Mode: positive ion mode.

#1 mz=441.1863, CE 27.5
Large [over 30%]	147.044 [C9H7O2+],262.107 [C14H16NO4+]
Medium [5 to 30%]	119.049 [C8H7O+],441.189 [C20H29N2O9+ (precursor)],163.039 [C9H7O3+]
Small [up to 5%]	70.066 [C4H8N+]
Annotation: Ion C20H29N2O9+, likely [M+NH4]+ of C20H25NO9; structure open.
Ranked candidates for C20H25NO9 [M+NH4]+: O=C(O)C1CCCN1C(=O)C=Cc1ccc(OC2OC(CO)C(O)C(O)C2O)cc1 (in silico), p=12%; something else, p=88%

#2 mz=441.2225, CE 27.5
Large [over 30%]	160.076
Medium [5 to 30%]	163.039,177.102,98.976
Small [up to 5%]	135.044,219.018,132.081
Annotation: No confident match or formula.

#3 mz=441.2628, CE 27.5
Large [over 30%]	441.262 [C27H37O5+ (precursor)],145.065 [C10H9O+],367.226 [C24H31O3+ (C3H6O2 lost)],349.216 [C24H29O2+ (C3H8O3 lost)],273.148 [C17H21O3+]
Medium [5 to 30%]	171.080 [C12H11O+],81.071 [C6H9+],55.055 [C4H7+],79.055 [C6H7+],129.070 [C10H9+],255.138 [C17H19O2+],67.055 [C5H7+],95.086 [C7H11+],195.117 [C15H15+]
Annotation: Composition C27H37O5+; not identified further.

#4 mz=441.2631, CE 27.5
Large [over 30%]	95.086 [C7H11+],93.070 [C7H9+],107.086 [C8H11+],233.116 [C14H17O3+],187.112 [C13H15O+],105.070 [C8H9+],423.253 [C27H35O4+ (H2O lost)],119.086 [C9H11+],145.101 [C11H13+],67.055 [C5H7+],91.055 [C7H7+],189.091 [C12H13O2+],143.085 [C11H11+],147.080 [C10H11O+]
Annotation: Composition C27H37O5+; not identified further.

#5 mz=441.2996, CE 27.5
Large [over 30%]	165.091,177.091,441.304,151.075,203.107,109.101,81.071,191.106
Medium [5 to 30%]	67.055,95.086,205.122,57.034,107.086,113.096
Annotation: Not annotated.

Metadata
Species named by the depositors: Kadsura longipedunculata
Instrument: Q Exactive
Data set: Reference metabolome of Kadsura longipedunculata, several tissues, redundant spectra removed
